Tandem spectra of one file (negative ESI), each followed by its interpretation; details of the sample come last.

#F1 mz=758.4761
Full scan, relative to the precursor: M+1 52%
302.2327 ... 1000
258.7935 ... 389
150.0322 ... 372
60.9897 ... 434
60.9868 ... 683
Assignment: No confident match or formula. Observed at 7.9 min.

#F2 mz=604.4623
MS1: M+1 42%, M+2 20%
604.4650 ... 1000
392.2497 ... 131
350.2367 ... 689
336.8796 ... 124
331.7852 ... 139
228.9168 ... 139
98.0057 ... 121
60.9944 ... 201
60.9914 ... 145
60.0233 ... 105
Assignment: Unknown. Observed at 8.1 min.

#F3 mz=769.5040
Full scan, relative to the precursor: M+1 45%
674.6245 ... 41
603.1808 ... 40
287.1442 ... 37
281.2487 ... 121 [C18H33O2-]
279.2330 ... 1000 [C18H31O2-]
277.2177 ... 98 [C18H29O2-]
166.9030 ... 35
60.9936 ... 73 [CHO3-]
60.9906 ... 38
Assignment: Likely formula C42H75O10P ([M-H]-, ion C42H74O10P-). Observed at 8.1 min.

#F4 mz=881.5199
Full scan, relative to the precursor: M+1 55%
724.1535 ... 169
480.9019 ... 176
315.0445 ... 190 [C16H12O5P-]
303.2336 ... 626 [C20H31O2-]
302.2356 ... 227
279.2340 ... 1000 [C18H31O2-]
241.0117 ... 730
152.9953 ... 319
96.9680 ... 154
78.9580 ... 562
Assignment: Lipid: PI 18:2_20:4 (C47H79O13P, [M-H]-). Observed at 8.3 min.

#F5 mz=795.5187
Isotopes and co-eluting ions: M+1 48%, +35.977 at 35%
608.8073 ... 70
355.8293 ... 75
303.2336 ... 528 [C20H31O2-]
281.2489 ... 1000 [C18H33O2-]
201.9698 ... 62
152.9950 ... 67
60.9945 ... 122
60.9914 ... 88
Assignment: phosphatidylglycerol (or its isomer BMP); PG 18:1_20:4; C44H77O10P; [M-H]-. Observed at 8.5 min.

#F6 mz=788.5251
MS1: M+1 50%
478.2914 ... 81
327.2332 ... 540 [C22H31O2-]
283.2437 ... 371 [C21H31-]
253.2177 ... 1000 [C16H29O2-]
229.1954 ... 90
224.0680 ... 83
168.0415 ... 89
70.9514 ... 61
60.9943 ... 140 [CHO3-]
59.0128 ... 128
Assignment: Likely formula C45H76NO8P ([M-H]-, ion C45H75NO8P-). Observed at 8.7 min.
Structure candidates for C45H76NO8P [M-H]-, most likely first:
  CCC=CCC=CCC=CCC=CCC=CCC=CCCC(=O)OC(COC(=O)CCCCCCCC=CCCCCCC)COP(=O)(O)OCCN(C)C: 0.25
  CCC=CCC=CCC=CCC=CCC=CCC=CCCC(=O)OCC(COP(=O)(O)OCCN(C)C)OC(=O)CCCCCCCC=CCCCCCC: 0.20
  not listed: 0.55

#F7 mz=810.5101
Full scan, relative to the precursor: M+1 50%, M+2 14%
793.2433 ... 105
327.2344 ... 192 [C22H31O2-]
310.0034 ... 100
303.2330 ... 1000 [C20H31O2-]
283.2450 ... 96 [C21H31-]
196.0388 ... 109 [C5H11NO5P-]
140.0108 ... 170
78.9579 ... 144
60.9950 ... 183
Assignment: Fragments are those of a phosphatidylethanolamine. Mass fits PE 20:4_22:6, C47H74NO8P, as [M-H]-. Observed at 8.7 min.

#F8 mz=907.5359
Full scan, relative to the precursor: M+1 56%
907.5357 ... 257 [C49H80O13P- (precursor)]
345.9909 ... 199
327.2324 ... 287 [C15H36O5P-]
281.2478 ... 1000
241.0119 ... 722 [C6H10O8P-]
232.8747 ... 182
220.1948 ... 179
152.9949 ... 225
118.0702 ... 199
78.9579 ... 416
Assignment: Head-group and chain ions give phosphatidylinositol: PI 18:1_22:6, C49H81O13P, [M-H]-. Observed at 8.8 min.

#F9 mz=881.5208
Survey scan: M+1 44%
881.5255 ... 182 [C47H78O13P- (precursor)]
433.5318 ... 148
391.2254 ... 187 [C19H36O6P-]
327.2320 ... 245 [C15H36O5P-]
255.2330 ... 1000 [C16H31O2-]
241.0113 ... 636
192.0415 ... 157
152.9951 ... 376
78.9579 ... 486
Assignment: PI 16:0_22:6, C47H79O13P, [M-H]-; phosphatidylinositol by its class-specific fragments. Observed at 8.9 min.

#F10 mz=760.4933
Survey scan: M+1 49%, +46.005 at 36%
584.5869 ... 141
327.2328 ... 480 [C15H36O5P-]
283.2431 ... 240 [C21H31-]
253.2175 ... 1000 [C16H29O2-]
214.9059 ... 673
214.8794 ... 485
196.0360 ... 138
159.9238 ... 130
140.0110 ... 150
60.9590 ... 236
Assignment: phosphatidylethanolamine; PE 16:1_22:6; C43H72NO8P; [M-H]-. Observed at 8.9 min.

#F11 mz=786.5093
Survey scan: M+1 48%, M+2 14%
327.2330 ... 310
305.7864 ... 133
303.2299 ... 156
283.2437 ... 266 [C21H31-]
279.2330 ... 1000 [C18H31O2-]
140.0109 ... 225
78.9577 ... 115
60.9956 ... 275
Assignment: Fragments are those of a phosphatidylethanolamine. Mass fits PE 18:2_22:6, C45H74NO8P, as [M-H]-. Observed at 9.0 min.

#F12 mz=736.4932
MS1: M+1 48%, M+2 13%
530.1763 ... 59
450.2682 ... 73
303.2328 ... 1000
259.2452 ... 84
253.2174 ... 746 [C16H29O2-]
149.8329 ... 58
140.0111 ... 123 [C6H4O4-•]
78.9576 ... 94
60.9976 ... 63
60.9947 ... 74
Assignment: phosphatidylethanolamine; PE 16:1_20:4; C41H72NO8P; [M-H]-. Observed at 9.1 min.

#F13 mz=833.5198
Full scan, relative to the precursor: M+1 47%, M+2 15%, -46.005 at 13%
833.5169 ... 271 [C43H78O13P- (precursor)]
391.2250 ... 114
279.2333 ... 1000 [C18H31O2-]
255.2333 ... 987 [C16H31O2-]
241.0116 ... 612
223.0004 ... 176
152.9958 ... 261 [C3H6O5P-]
96.9691 ... 123 [H2O4P-]
78.9580 ... 399
60.9958 ... 188
Assignment: Fragments are those of a phosphatidylinositol. Mass fits PI 16:0_18:2, C43H79O13P, as [M-H]-. Observed at 9.2 min.

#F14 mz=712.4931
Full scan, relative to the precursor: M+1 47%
702.9395 ... 26
637.3758 ... 28
634.9598 ... 25
302.2344 ... 51 [C16H32NO4-]
279.2333 ... 1000 [C18H31O2-]
253.2173 ... 460 [C16H29O2-]
140.0113 ... 49
60.9972 ... 62
Assignment: Level 3: PE 16:1_18:2 | C39H72NO8P | [M-H]-. Observed at 9.2 min.

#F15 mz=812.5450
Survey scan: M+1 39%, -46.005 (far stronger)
589.0374 ... 141
332.0419 ... 139
327.2358 ... 246
305.2480 ... 338
303.2333 ... 1000 [C20H31O2-]
241.2176 ... 669 [C15H29O2-]
215.0692 ... 158 [C6H16O6P-]
78.9580 ... 236
60.9983 ... 170
60.9953 ... 241
Assignment: The ion is C44H79NO10P-. Observed at 9.2 min.

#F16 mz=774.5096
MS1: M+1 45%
759.5541 ... 115
729.3090 ... 143
327.2332 ... 500 [C22H31O2-]
283.2438 ... 348 [C21H31-]
267.2337 ... 1000 [C17H31O2-]
140.0110 ... 113
107.9874 ... 106
78.9580 ... 198
61.9165 ... 105
60.9957 ... 178
Assignment: Head-group and chain ions give phosphatidylethanolamine: PE 17:1_22:6, C44H74NO8P, [M-H]-. Observed at 9.3 min.

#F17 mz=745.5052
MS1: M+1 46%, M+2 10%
745.5031 ... 68 [C40H74O10P- (precursor)]
494.0790 ... 36
463.0739 ... 40
293.6862 ... 36
281.2487 ... 108 [C18H33O2-]
279.2333 ... 1000 [C18H31O2-]
255.2326 ... 351
152.9952 ... 132
78.9580 ... 71
60.9973 ... 63
Assignment: Level 3: PG 16:0_18:2 | C40H75O10P | [M-H]-. Observed at 9.3 min.

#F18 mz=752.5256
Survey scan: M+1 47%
663.3840 ... 51
635.4180 ... 51
303.2332 ... 1000 [C20H31O2-]
302.1883 ... 78
259.2436 ... 79 [C19H31-]
241.2176 ... 831 [C15H29O2-]
224.0700 ... 79 [C7H15NO5P-]
78.9581 ... 65
71.0506 ... 49 [C4H7O-]
60.9973 ... 69
Assignment: Likely formula C42H76NO8P ([M-H]-, ion C42H75NO8P-). Observed at 9.3 min.
Structure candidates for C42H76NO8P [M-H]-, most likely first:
  CCCCCC=CCC=CCC=CCC=CCCCC(=O)OC(COC(=O)CCCCCCCCCCCCCC)COP(=O)(O)OCCN(C)C: 0.14
  CCC=CCC=CCC=CCC=CCCCCCCC(=O)OCC(COP(=O)(O)OCCN(C)C)OC(=O)CCCCCCCCCCCCCC: 0.14
  not listed: 0.72

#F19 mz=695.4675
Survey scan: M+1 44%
597.1500 ... 22
409.2376 ... 63 [C19H38O7P-]
391.2279 ... 84 [C19H36O6P-]
303.2337 ... 127 [C20H31O2-]
279.2336 ... 78 [C18H31O2-]
255.2332 ... 1000 [C16H31O2-]
152.9951 ... 547
96.9689 ... 47
78.9580 ... 307
60.9928 ... 43 [CHO3-]
Assignment: phosphatidic acid; PA 36:4; C39H69O8P; [M-H]-. Observed at 9.3 min.

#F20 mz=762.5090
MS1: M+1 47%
702.6136 ... 132
303.2331 ... 1000 [C20H31O2-]
279.2324 ... 766
196.0377 ... 150 [C9H8O5-•]
140.0112 ... 128 [C6H4O4-•]
81.8932 ... 96
60.9974 ... 315
Assignment: Fragments are those of a phosphatidylethanolamine. Mass fits PE 18:2_20:4, C43H74NO8P, as [M-H]-. Observed at 9.3 min.

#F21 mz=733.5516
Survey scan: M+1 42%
673.5302 ... 559 [C37H74N2O6P- (C2H4O2 lost)]
438.4084 ... 98
370.7637 ... 94
178.2077 ... 93
168.0426 ... 917 [C8H8O4-•]
151.9586 ... 90
88.9805 ... 88
78.9579 ... 1000
60.9942 ... 175 [CHO3-]
52.9670 ... 93
Assignment: Fragments are those of a sphingomyelin. Mass fits SM 33:1;O2, C38H77N2O6P, as [M+HCOO]-. Observed at 9.3 min.

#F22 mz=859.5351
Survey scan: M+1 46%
859.5345 ... 194 [C45H80O13P- (precursor)]
579.2975 ... 127 [C27H48O11P-]
417.2393 ... 181
281.2480 ... 812
279.2330 ... 1000 [C18H31O2-]
267.8109 ... 114
241.0117 ... 538
152.9949 ... 227
78.9578 ... 352
60.9967 ... 238
Assignment: phosphatidylinositol; PI 18:1_18:2; C45H81O13P; [M-H]-. Double-bond positions are not determined. Observed at 9.3 min.

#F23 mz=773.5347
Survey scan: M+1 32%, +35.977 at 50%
657.4639 ... 23
302.2352 ... 37
281.2487 ... 1000 [C18H33O2-]
279.2333 ... 41 [C18H31O2-]
240.2619 ... 20
152.9955 ... 24
152.8304 ... 26
127.9320 ... 23
60.9989 ... 27
60.9958 ... 39
Assignment: Lipid: PG 18:1_18:1 (C42H79O10P, [M-H]-). Observed at 9.3 min.

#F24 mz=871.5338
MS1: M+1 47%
871.5339 ... 242 [C46H80O13P- (precursor)]
405.2427 ... 192 [C20H38O6P-]
303.2325 ... 491
269.2486 ... 1000 [C17H33O2-]
241.0111 ... 581
223.0004 ... 187
152.9951 ... 260
96.9686 ... 145
78.9579 ... 447
60.9953 ... 148
Assignment: [M-H]- of PI 17:0_20:4, C46H81O13P (rule-based lipid annotation). Observed at 9.5 min.

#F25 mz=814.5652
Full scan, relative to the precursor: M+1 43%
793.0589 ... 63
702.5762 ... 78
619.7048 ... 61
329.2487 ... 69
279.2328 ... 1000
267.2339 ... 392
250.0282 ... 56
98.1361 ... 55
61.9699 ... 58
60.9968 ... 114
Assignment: No confident match or formula. Observed at 9.5 min.

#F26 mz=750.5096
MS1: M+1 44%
303.2330 ... 1000 [C20H31O2-]
267.2326 ... 932
265.8419 ... 58
140.0112 ... 140 [C6H4O4-•]
114.1416 ... 53
78.9578 ... 137
60.9973 ... 149
59.0127 ... 64
Assignment: Lipid: PE 17:1_20:4 (C42H74NO8P, [M-H]-). Observed at 9.5 min.

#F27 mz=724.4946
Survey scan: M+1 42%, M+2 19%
412.7357 ... 62
303.2332 ... 1000 [C20H31O2-]
259.2442 ... 84 [C19H31-]
241.2171 ... 751
140.0110 ... 145
127.1664 ... 52
60.9967 ... 109
Assignment: PE 15:0_20:4, C40H72NO8P, [M-H]-; phosphatidylethanolamine by its class-specific fragments. Observed at 9.5 min.

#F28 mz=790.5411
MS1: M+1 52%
729.2005 ... 112
327.2327 ... 545 [C15H36O5P-]
283.2440 ... 393 [C21H31-]
255.2330 ... 1000 [C16H31O2-]
148.1646 ... 103
78.9580 ... 120
60.9941 ... 139 [CHO3-]
Assignment: Likely formula C45H78NO8P ([M-H]-, ion C45H77NO8P-). Observed at 9.5 min.
Structure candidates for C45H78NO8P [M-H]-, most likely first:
  PE-NMe2(16:0/22:6(4Z,7Z,10Z,13Z,16Z,19Z)), CCC=CCC=CCC=CCC=CCC=CCC=CCCC(=O)OC(COC(=O)CCCCCCCCCCCCCCC)COP(=O)(O)OCCN(C)C: 0.22
  PE-NMe2(22:6(4Z,7Z,10Z,13Z,16Z,19Z)/16:0), CCC=CCC=CCC=CCC=CCC=CCC=CCCC(=O)OCC(COP(=O)(O)OCCN(C)C)OC(=O)CCCCCCCCCCCCCCC: 0.17
  not listed: 0.61

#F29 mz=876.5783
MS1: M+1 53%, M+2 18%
719.7875 ... 181
375.3487 ... 200 [C22H47O4-]
327.2334 ... 511 [C22H31O2-]
283.2456 ... 235
281.2489 ... 1000 [C18H33O2-]
60.9958 ... 327
Assignment: Likely formula C48H82NO8P ([M+HCOO]-, ion C49H83NO10P-). Observed at 9.5 min.

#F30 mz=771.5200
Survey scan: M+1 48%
310.9665 ... 84
305.2489 ... 1000 [C20H33O2-]
279.2334 ... 97 [C18H31O2-]
259.8393 ... 67
255.2336 ... 406 [C16H31O2-]
152.9960 ... 94 [C3H6O5P-]
150.1606 ... 83
78.9581 ... 95
60.9969 ... 101
60.9935 ... 74 [CHO3-]
Assignment: Level 3: PG 16:0_20:3 | C42H77O10P | [M-H]-. Observed at 9.5 min.

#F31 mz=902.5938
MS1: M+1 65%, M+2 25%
469.9414 ... 114
391.3012 ... 124
327.2336 ... 699 [C22H31O2-]
307.2649 ... 1000 [C20H35O2-]
283.2425 ... 319
248.2593 ... 106
168.0412 ... 200
78.9576 ... 168
Assignment: Likely formula C50H84NO8P ([M+HCOO]-, ion C51H85NO10P-). Observed at 9.5 min.

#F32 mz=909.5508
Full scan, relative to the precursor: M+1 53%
909.5424 ... 177 [C49H82O13P- (precursor)]
611.4225 ... 89
555.5007 ... 94 [C34H67O5-]
419.2550 ... 107
327.2326 ... 278 [C15H36O5P-]
283.2663 ... 1000 [C18H35O2-]
241.0111 ... 831
152.9950 ... 317
96.9685 ... 188
78.9579 ... 619
Assignment: [M-H]- of PI 18:0_22:6, C49H83O13P (rule-based lipid annotation). Observed at 9.6 min.

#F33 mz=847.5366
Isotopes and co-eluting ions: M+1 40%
703.6805 ... 174
316.2513 ... 180
302.2360 ... 374
279.2341 ... 1000 [C18H31O2-]
269.2498 ... 866 [C17H33O2-]
241.0117 ... 510
152.9949 ... 330
78.9579 ... 274
60.9945 ... 341
Assignment: [M-H]- of PI 17:0_18:2, C44H81O13P (rule-based lipid annotation). Observed at 9.6 min.

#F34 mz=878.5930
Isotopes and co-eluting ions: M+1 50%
742.8843 ... 120
329.2507 ... 521 [C22H33O2-]
307.2648 ... 614 [C20H35O2-]
303.2339 ... 1000 [C20H31O2-]
281.2480 ... 319
168.0423 ... 137
157.1860 ... 124
78.9579 ... 150
62.0018 ... 113
61.9609 ... 114
Assignment: Likely formula C48H84NO8P ([M+HCOO]-, ion C49H85NO10P-). Likely class: Glycerophospholipids. Observed at 9.7 min.

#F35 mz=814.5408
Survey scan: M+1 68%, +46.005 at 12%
396.2541 ... 85 [C18H39NO6P-]
363.0386 ... 88
327.2344 ... 528 [C22H31O2-]
307.2647 ... 1000 [C20H35O2-]
302.2384 ... 196
283.2423 ... 288
140.0109 ... 168
78.9579 ... 217
60.9963 ... 144
60.9930 ... 95 [CHO3-]
Assignment: Fragments are those of a phosphatidylethanolamine. Mass fits PE 20:2_22:6, C47H78NO8P, as [M-H]-. Observed at 9.7 min.

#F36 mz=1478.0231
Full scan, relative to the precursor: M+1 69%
738.5075 ... 117
712.8309 ... 20
452.2771 ... 68
303.2330 ... 1000 [C20H31O2-]
302.1823 ... 22
259.2430 ... 64
255.2330 ... 656 [C16H31O2-]
255.2024 ... 34
196.0375 ... 54
140.0107 ... 62
Assignment: Lipid PE 36:4 (C41H74NO8P, [2M-H]-); chains and positions are not fixed. This ion alone may not settle the call. Observed at 9.9 min.

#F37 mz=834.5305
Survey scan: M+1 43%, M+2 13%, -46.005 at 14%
437.2668 ... 87
419.2569 ... 140 [C21H40O6P-]
327.2337 ... 67 [C22H31O2-]
320.7388 ... 40
283.2643 ... 1000 [C18H35O2-]
241.9642 ... 41
152.9951 ... 474
122.0580 ... 36
78.9577 ... 247
60.9987 ... 56
Assignment: The ion is C46H77NO10P-. Observed at 9.9 min.

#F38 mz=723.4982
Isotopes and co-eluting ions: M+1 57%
437.2696 ... 63 [C21H42O7P-]
419.2565 ... 89
303.2328 ... 139
302.1868 ... 40
283.2643 ... 1000 [C18H35O2-]
152.9950 ... 597
96.9683 ... 49
78.9579 ... 314
60.9959 ... 42
Assignment: Level 3: PA 18:0_20:4 | C41H73O8P | [M-H]-. Observed at 10.0 min.

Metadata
Sample origin: Mus musculus
Acquired on: Thermo Q Exactive HF-X Orbitrap
Preparation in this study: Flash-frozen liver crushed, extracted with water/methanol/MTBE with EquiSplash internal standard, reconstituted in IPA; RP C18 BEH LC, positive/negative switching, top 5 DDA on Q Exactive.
This injection: material: liver; method: reversed phase C18 lipidomics, positive/negative switching; extract: water/methanol/MTBE liquid-liquid partition; strain: C57BL/6J; genotype: wild type
Dataset: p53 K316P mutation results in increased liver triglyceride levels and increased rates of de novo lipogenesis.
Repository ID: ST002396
